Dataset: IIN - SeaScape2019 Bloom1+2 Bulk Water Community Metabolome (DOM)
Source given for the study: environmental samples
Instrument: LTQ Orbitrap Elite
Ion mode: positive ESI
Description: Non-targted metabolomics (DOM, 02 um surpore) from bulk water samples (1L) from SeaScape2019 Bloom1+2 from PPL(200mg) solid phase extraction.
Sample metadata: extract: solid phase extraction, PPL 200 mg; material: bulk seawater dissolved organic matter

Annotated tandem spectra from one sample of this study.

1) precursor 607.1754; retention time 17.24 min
vs, above 50% of base peak	509.1761 [C26H30NaO9+ (loss of C4H2O3)],607.1751 [precursor]
s, 15-50%	149.0233 [C8H5O3+]
m, 4-15%	193.0501,235.0969,257.0784 [C13H14NaO4+],349.1743,401.1248,469.1868,491.1675
Call: Ion C30H32NaO12+, likely [M+Na]+ of C30H32O12; structure open.

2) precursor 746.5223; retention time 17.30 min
vs, above 50% of base peak	131.0699 [C6H11O3+]
s, 15-50%	59.0488 [C3H7O+]
m, 4-15%	103.0749 [C5H11O2+],117.0906 [C6H13O2+],175.1324 [C9H19O3+]
w, below 4%	57.0331,99.0800,115.0750,117.0544,189.1119
Call: Ion C36H76NO14+, likely [M+NH4]+ of C36H72O14; structure open. Likely class: Organooxygen compounds.
Candidates for C36H72O14 [M+NH4]+, with the chance of each: CC(O)COC(C)COC(C)COC(C)COC(C)COC(C)COC(C)COC(C)COC(C)COC(C)COC(C)COCCC(=O)O: 0.16; other: 0.84

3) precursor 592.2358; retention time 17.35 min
vs, above 50% of base peak	117.0540 [C5H9O3+],207.0643 [C11H11O4+],293.1368 [C16H21O5+],415.1365 [C22H23O8+ (loss of C7H15NO4)]
s, 15-50%	149.0228 [C8H5O3+],163.0384 [C9H7O3+],217.0856 [C13H13O3+],283.0797 [C13H15O7+],351.1429 [C18H23O7+],441.1526 [C24H25O8+ (loss of C5H13NO4)]
Call: Ion C29H38NO12+, likely [M+NH4]+ of C29H34O12; structure open.

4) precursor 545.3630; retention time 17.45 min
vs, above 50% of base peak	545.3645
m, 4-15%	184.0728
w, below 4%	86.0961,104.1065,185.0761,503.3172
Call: Unassigned.

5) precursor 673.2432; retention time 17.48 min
vs, above 50% of base peak	557.1622 [C26H30NaO12+ (loss of C6H12O2)],673.2448 [precursor]
s, 15-50%	459.1614 [C22H28NaO9+]
m, 4-15%	149.0230 [C8H5O3+],207.0623 [C9H12NaO4+],255.0837 [C10H16NaO6+],323.0727 [C13H16NaO8+],419.1692 [C22H27O8+],441.1498 [C22H26NaO8+],557.2336 [C28H38NaO10+ (loss of C4H4O4)]
Call: Ion C32H42NaO14+, likely [M+Na]+ of C32H42O14; structure open.

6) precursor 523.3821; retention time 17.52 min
vs, above 50% of base peak	57.0338 [C3H5O+],99.0801 [C6H11O+],115.0751 [C6H11O2+],157.1221 [C9H17O2+]
s, 15-50%	59.0495 [C3H7O+],81.0696 [C6H9+],117.0907 [C6H13O2+]
m, 4-15%	97.0645 [C6H9O+],101.0964 [C6H13O+],175.1338
Call: The ion is C27H55O9+. Likely class: Organooxygen compounds.

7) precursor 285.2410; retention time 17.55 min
vs, above 50% of base peak	285.2422 [precursor]
m, 4-15%	57.0696 [C4H9+],71.0852 [C5H11+],85.1008 [C6H13+],95.0852 [C7H11+ (loss of C10H22O3)],109.1009 [C8H13+ (loss of C9H20O3)],123.1166 [C9H15+ (loss of C8H18O3)],211.2054 [C14H27O+ (loss of C3H6O2)],229.2157 [C14H29O2+ (loss of C3H4O)],267.1741
Call: The ion is C17H33O3+.

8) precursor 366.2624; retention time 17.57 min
vs, above 50% of base peak	187.1115 [C13H15O+ (loss of C8H21NO3)],219.1376 [C14H19O2+ (loss of C7H17NO2)]
s, 15-50%	69.0696 [C5H9+],145.1010 [C11H13+],159.1167 [C12H15+],163.0963 [C7H15O4+],169.1009 [C13H13+ (loss of C8H23NO4)],183.1166 [C14H15+ (loss of C7H21NO4)],201.1268 [C14H17O+ (loss of C7H19NO3)],229.1219
Call: The ion is C21H36NO4+.

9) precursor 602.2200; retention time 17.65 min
vs, above 50% of base peak	149.0229 [C8H5O3+],235.0959 [C13H15O4+]
s, 15-50%	69.0695 [C5H9+],185.0803 [C9H13O4+],217.0853 [C13H13O3+],383.1115 [C21H19O7+],401.1219 [C21H21O8+],419.1687 [C22H27O8+ (loss of C8H9NO4)],469.1841 [C26H29O8+ (loss of C4H7NO4)]
m, 4-15%	351.1065 [C17H19O8+]
Call: Ion C30H36NO12+, likely [M+NH4]+ of C30H32O12; structure open.
Candidates for C30H32O12 [M+NH4]+, with the chance of each: CC(C)(COC(=O)C=CC(=O)O)COC(=O)c1ccc(C(=O)OCC(C)(C)COC(=O)c2ccc(C(=O)O)cc2)cc1 (in silico): 0.12; other: 0.88

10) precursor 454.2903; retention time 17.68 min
vs, above 50% of base peak	313.2727 [C19H37O3+ (loss of C2H8NO4P)]
m, 4-15%	71.0851 [C5H11+],85.1007 [C6H13+],103.0385 [C4H7O3+],144.1015 [C7H14NO2+]
w, below 4%	89.0593,95.0851,133.0855,239.2363,257.2469
Call: [M+H]+ of LPE 16:0, C21H44NO7P (rule-based lipid annotation). The spectrum gives chain length, not branching or attachment site.

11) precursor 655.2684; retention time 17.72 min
vs, above 50% of base peak	655.2701 [precursor]
s, 15-50%	305.0986 [C14H18NaO6+],403.1714 [C20H28NaO7+],539.1866 [C27H32NaO10+ (loss of C6H12O2)]
w, below 4%	149.0228 [C8H5O3+],193.0482 [C10H9O4+],373.1599 [C19H26NaO6+],404.1751,540.1873,569.1954
Call: Ion C33H44NaO12+, likely [M+Na]+ of C33H44O12; structure open.

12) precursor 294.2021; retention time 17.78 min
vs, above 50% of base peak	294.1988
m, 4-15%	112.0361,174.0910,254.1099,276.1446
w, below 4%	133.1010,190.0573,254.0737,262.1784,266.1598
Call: No confident match or formula.

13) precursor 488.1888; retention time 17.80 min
vs, above 50% of base peak	149.0226 [C8H5O3+],193.0486 [C10H9O4+],385.0899 [C20H17O8+ (loss of C5H13NO)],471.1627 [C25H27O9+ (loss of NH3)]
s, 15-50%	199.0742 [C13H11O2+],217.0851 [C13H13O3+],237.0747 [C12H13O5+],261.1111 [C15H17O4+],341.0640 [C18H13O7+ (loss of C7H17NO2)],403.0999 [C20H19O9+ (loss of C5H11N)]
Call: Ion C25H30NO9+, likely [M+NH4]+ of C25H26O9; structure open.

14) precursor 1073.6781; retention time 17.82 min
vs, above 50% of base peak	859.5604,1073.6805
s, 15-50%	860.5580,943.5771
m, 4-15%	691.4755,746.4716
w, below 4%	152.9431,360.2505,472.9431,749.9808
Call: No annotation.

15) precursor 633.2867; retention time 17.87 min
vs, above 50% of base peak	149.0227 [C8H5O3+],189.0540 [C11H9O3+],207.0643 [C11H11O4+],293.1372 [C16H21O5+],323.1119 [C16H19O7+],441.1528 [C24H25O8+ (loss of C9H20O4)]
s, 15-50%	163.0384 [C9H7O3+],283.0789,383.1125 [C21H19O7+],401.1222 [C21H21O8+]
Call: Ion C33H45O12+, likely [M+H]+ of C33H44O12; structure open.

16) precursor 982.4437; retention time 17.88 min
vs, above 50% of base peak	155.0698 [C8H11O3+]
s, 15-50%	69.0331 [C4H5O+]
m, 4-15%	87.0436 [C4H7O2+],173.0802 [C8H13O4+],241.1059 [C12H17O5+],259.1166 [C12H19O6+]
w, below 4%	191.0905,345.1531
Call: Ion C44H72NO23+, likely [M+NH4]+ of C44H68O23; structure open.
Candidates for C44H68O23 [M+NH4]+, with the chance of each: CC(O)CC(=O)OC(C)CC(=O)OC(C)CC(=O)OC(C)CC(=O)OC(C)CC(=O)OC(C)CC(=O)OC(C)CC(=O)OC(C)CC(=O)OC(C)CC(=O)OC(C)CC(=O)OC(C)CC(=O)O (in silico): 0.19; other: 0.81

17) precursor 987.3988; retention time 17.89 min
vs, above 50% of base peak	281.0984 [C12H18NaO6+],367.1348 [C16H24NaO8+],453.1714 [C20H30NaO10+],539.2079
s, 15-50%	385.1452 [C16H26NaO9+],471.1826 [C20H32NaO11+],557.2174 [C24H38NaO13+],625.2450 [C28H42NaO14+]
m, 4-15%	195.0615 [C8H12NaO4+],299.1084 [C12H20NaO7+]
Call: Ion C44H68NaO23+, likely [M+Na]+ of C44H68O23; structure open. Likely class: Carboxylic acids and derivatives.
Candidates for C44H68O23 [M+Na]+, with the chance of each: CC(O)CC(=O)OC(C)CC(=O)OC(C)CC(=O)OC(C)CC(=O)OC(C)CC(=O)OC(C)CC(=O)OC(C)CC(=O)OC(C)CC(=O)OC(C)CC(=O)OC(C)CC(=O)OC(C)CC(=O)O (in silico): 0.22; other: 0.78

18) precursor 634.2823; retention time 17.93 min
vs, above 50% of base peak	149.0226 [C8H5O3+],293.1373 [C16H21O5+],307.1167 [C16H19O6+]
s, 15-50%	189.0539 [C11H9O3+],207.0644 [C11H11O4+],235.0972,294.1407,383.1114 [C21H19O7+],441.1528 [C24H25O8+ (loss of C8H19NO4)],442.1561
Call: Ion C32H44NO12+, likely [M+NH4]+ of C32H40O12; structure open.

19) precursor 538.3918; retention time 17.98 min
vs, above 50% of base peak	57.0331 [C3H5O+],115.0748 [C6H11O2+],157.1217 [C9H17O2+]
s, 15-50%	99.0799 [C6H11O+]
m, 4-15%	59.0487 [C3H7O+],81.0694 [C6H9+],97.0642 [C6H9O+],101.0956 [C6H13O+],117.0906 [C6H13O2+],215.1637 [C12H23O3+]
Call: Ion C27H56NO9+, likely [M+NH4]+ of C27H52O9; structure open. Likely class: Organooxygen compounds.

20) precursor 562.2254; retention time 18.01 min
vs, above 50% of base peak	73.0644 [C4H9O+],145.0855 [C7H13O3+]
s, 15-50%	149.0229 [C8H5O3+],235.0957 [C13H15O4+],441.1530 [C24H25O8+ (loss of C4H11NO3)]
m, 4-15%	87.0436 [C4H7O2+],163.1112 [C11H15O+],221.0798 [C12H13O4+],383.1114 [C21H19O7+ (loss of C7H17NO4)],401.1217 [C21H21O8+ (loss of C7H15NO3)]
Call: Ion C28H36NO11+, likely [M+NH4]+ of C28H32O11; structure open.

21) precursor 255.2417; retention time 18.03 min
vs, above 50% of base peak	130.1585 [C8H20N+ (loss of C7H11NO)],255.2422 [precursor]
s, 15-50%	156.1378 [C9H18NO+ (loss of C6H13N)]
w, below 4%	57.0695,100.0752,131.1619
Call: Ion C15H31N2O+, likely [M+H]+ of C15H30N2O; structure open. Likely class: Organic carbonic acids and derivatives.
Candidates for C15H30N2O [M+H]+, with the chance of each: 1,1-dibutyl-3-cyclohexylurea, CCCCN(CCCC)C(=O)NC1CCCCC1: 0.32; 3-cyclohexyl-1,1-bis(2-methylpropyl)urea, CC(C)CN(CC(C)C)C(=O)NC1CCCCC1: 0.17; other: 0.51

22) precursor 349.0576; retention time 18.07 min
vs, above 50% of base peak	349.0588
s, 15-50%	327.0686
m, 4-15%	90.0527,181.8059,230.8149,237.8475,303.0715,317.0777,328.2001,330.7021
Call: No confident match or formula.

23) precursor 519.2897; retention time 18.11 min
vs, above 50% of base peak	519.2908 [precursor]
s, 15-50%	429.2599 [C24H38NaO5+ (loss of C3H6O3)],501.2806 [C27H42NaO7+ (loss of H2O)]
m, 4-15%	234.1115,393.1877 [C19H30NaO7+ (loss of C8H14O)]
w, below 4%	135.0801 [C9H11O+],173.0953 [C12H13O+],235.1153,375.1778 [C19H28NaO6+ (loss of C8H16O2)],411.2484 [C24H36NaO4+ (loss of C3H8O4)]
Call: Ion C27H44NaO8+, likely [M+Na]+ of C27H44O8; structure open.

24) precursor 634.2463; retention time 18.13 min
vs, above 50% of base peak	117.0542 [C5H9O3+],415.1374 [C22H23O8+]
s, 15-50%	149.0229 [C8H5O3+],217.0852 [C13H13O3+],235.0956 [C13H15O4+],283.0801 [C13H15O7+],335.1479 [C18H23O6+],351.1427 [C18H23O7+],383.1110 [C21H19O7+],401.1216 [C21H21O8+]
Call: Ion C31H40NO13+, likely [M+NH4]+ of C31H36O13; structure open.

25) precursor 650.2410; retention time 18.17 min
vs, above 50% of base peak	117.0541 [C5H9O3+],415.1373 [C22H23O8+]
s, 15-50%	163.0385 [C9H7O3+],283.0803 [C13H15O7+],351.1425 [C18H23O7+]
m, 4-15%	149.0229 [C8H5O3+],217.0853 [C13H13O3+],441.1526 [C24H25O8+],499.1582 [C26H27O10+ (loss of C5H13NO4)],543.1837 [C28H31O11+ (loss of C3H9NO3)]
Call: Ion C31H40NO14+, likely [M+NH4]+ of C31H36O14; structure open.

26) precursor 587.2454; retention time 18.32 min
vs, above 50% of base peak	149.0229 [C8H5O3+],235.0960 [C13H15O4+],335.1487 [C18H23O6+],383.1116 [C21H19O7+],401.1219 [C21H21O8+ (loss of C10H18O3)]
s, 15-50%	217.0854 [C13H13O3+],249.0754 [C13H13O5+],253.1065 [C13H17O5+],321.1688 [C18H25O5+]
m, 4-15%	469.1848 [C26H29O8+ (loss of C5H10O3)]
Call: Tentative composition C31H39O11+.

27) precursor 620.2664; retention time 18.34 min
vs, above 50% of base peak	117.0541 [C5H9O3+],149.0228 [C8H5O3+],321.1686 [C18H25O5+],351.1427 [C18H23O7+]
s, 15-50%	217.0852 [C13H13O3+],235.0957 [C13H15O4+],383.1113 [C21H19O7+],401.1218 [C21H21O8+],415.1376 [C22H23O8+],469.1845 [C26H29O8+ (loss of C5H13NO4)]
Call: Ion C31H42NO12+, likely [M+NH4]+ of C31H38O12; structure open.

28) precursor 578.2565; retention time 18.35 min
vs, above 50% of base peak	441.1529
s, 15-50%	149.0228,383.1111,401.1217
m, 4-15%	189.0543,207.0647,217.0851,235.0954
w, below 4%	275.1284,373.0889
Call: Unknown.

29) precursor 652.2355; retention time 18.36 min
vs, above 50% of base peak	149.0228 [C8H5O3+],235.0957 [C13H15O4+]
s, 15-50%	383.1110 [C21H19O7+],401.1218 [C21H21O8+]
m, 4-15%	69.0695 [C5H9+],167.0335 [C8H7O4+],199.0748 [C13H11O2+],217.0848 [C13H13O3+],253.1058 [C13H17O5+],469.1845 [C26H29O8+ (loss of C8H9NO4)]
Call: Ion C34H38NO12+, likely [M+NH4]+ of C34H34O12; structure open. Likely class: Carboxylic acids and derivatives.

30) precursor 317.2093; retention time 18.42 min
vs, above 50% of base peak	97.0643 [C6H9O+],299.2017
s, 15-50%	93.0694 [C7H9+],109.1007 [C8H13+],121.1007 [C9H13+ (loss of C11H16O3)],149.0956 [C10H13O+ (loss of C10H16O2)],187.1111 [C13H15O+ (loss of C7H14O2)],189.1266 [C13H17O+ (loss of C7H12O2)],205.1216 [C13H17O2+ (loss of C7H12O)],215.1422 [C15H19O+ (loss of C5H10O2)]
Call: The ion is C20H29O3+.

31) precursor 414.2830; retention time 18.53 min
vs, above 50% of base peak	87.0436 [C4H7O2+],103.0385 [C4H7O3+],153.0906 [C9H13O2+],221.1166 [C13H17O3+ (loss of C9H23NO3)]
s, 15-50%	133.0644 [C9H9O+],135.0801 [C9H11O+],165.0906 [C10H13O2+],179.1062 [C11H15O2+],239.1272 [C13H19O4+ (loss of C9H21NO2)],285.1324 [C14H21O6+ (loss of C8H19N)]
Call: The ion is C22H40NO6+.

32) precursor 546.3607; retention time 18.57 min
vs, above 50% of base peak	103.0386 [C4H7O3+],277.2156 [C18H29O2+]
s, 15-50%	87.0437 [C4H7O2+],121.0644 [C8H9O+],131.0699 [C6H11O3+],147.0648 [C6H11O4+],165.0906 [C10H13O2+],175.0960 [C8H15O4+],233.1896 [C16H25O+],285.1692 [C15H25O5+]
Call: Ion C28H52NO9+, likely [M+NH4]+ of C28H48O9; structure open. Likely class: Benzene and substituted derivatives.
Candidates for C28H48O9 [M+NH4]+, with the chance of each: CC(C)(C)CC(C)(C)c1ccc(OCCOCCOCCOCCOCCOCCOCC(=O)O)cc1 (in silico): 0.22; CCCCCCCCc1ccc(OCCOCCOCCOCCOCCOCCOCC(=O)O)cc1: 0.06; other: 0.72

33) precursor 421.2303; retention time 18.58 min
vs, above 50% of base peak	321.1429 [C12H27NaO6P+ (loss of C6H12O)],421.2315 [precursor]
s, 15-50%	146.9814 [C2H5NaO4P+],221.0544 [C6H15NaO5P+]
m, 4-15%	203.0439 [C6H13NaO4P+]
w, below 4%	141.0882,164.9922
Call: Ion C18H39NaO7P+, likely [M+Na]+ of C18H39O7P; structure open. Likely class: Organic phosphoric acids and derivatives.
Candidates for C18H39O7P [M+Na]+, with the chance of each: Tri(butoxyethyl)phosphate, CCCCOCCOP(=O)(OCCOCCCC)OCCOCCCC: 0.17; other: 0.83

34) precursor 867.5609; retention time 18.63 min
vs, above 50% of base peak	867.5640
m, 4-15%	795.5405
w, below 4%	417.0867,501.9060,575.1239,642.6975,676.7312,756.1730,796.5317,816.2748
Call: Unassigned.

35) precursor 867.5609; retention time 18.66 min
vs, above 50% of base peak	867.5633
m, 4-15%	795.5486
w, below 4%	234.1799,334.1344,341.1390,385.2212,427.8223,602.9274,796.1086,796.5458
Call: No annotation.

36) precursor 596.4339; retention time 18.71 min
vs, above 50% of base peak	57.0332 [C3H5O+],115.0750 [C6H11O2+],157.1220 [C9H17O2+]
s, 15-50%	99.0800 [C6H11O+]
m, 4-15%	59.0488 [C3H7O+],81.0695 [C6H9+],97.0645 [C6H9O+],101.0959 [C6H13O+],117.0906 [C6H13O2+]
w, below 4%	215.1647
Call: Ion C30H62NO10+, likely [M+NH4]+ of C30H58O10; structure open. Likely class: Organooxygen compounds.
Candidates for C30H58O10 [M+NH4]+, with the chance of each: C=CCOCC(C)OCC(C)OCC(C)OCC(C)OCC(C)OCC(C)OCC(C)OCC(C)OCC1CO1 (in silico): 0.18; other: 0.82

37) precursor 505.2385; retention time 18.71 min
vs, above 50% of base peak	417.1874 [C21H30NaO7+ (loss of C4H8O2)],505.2414 [precursor]
m, 4-15%	171.0049,239.1618 [C12H24NaO3+],275.0527 [C12H12NaO6+],289.0682 [C13H14NaO6+],473.2141 [C24H34NaO8+ (loss of CH4O)]
w, below 4%	149.0231 [C8H5O3+],195.0023,385.1613 [C20H26NaO6+ (loss of C5H12O3)]
Call: Ion C25H38NaO9+, likely [M+Na]+ of C25H38O9; structure open.

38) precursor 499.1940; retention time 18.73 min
vs, above 50% of base peak	99.0799 [C6H11O+],149.0229 [C8H5O3+]
s, 15-50%	217.0851 [C13H13O3+],235.0959 [C13H15O4+],251.0906 [C13H15O5+],383.1114 [C21H19O7+ (loss of C6H12O2)],401.1218 [C21H21O8+ (loss of C6H10O)]
m, 4-15%	69.0695 [C5H9+],163.0382 [C9H7O3+],319.1526 [C18H23O5+ (loss of C9H8O4)]
Call: Tentative composition C27H31O9+.
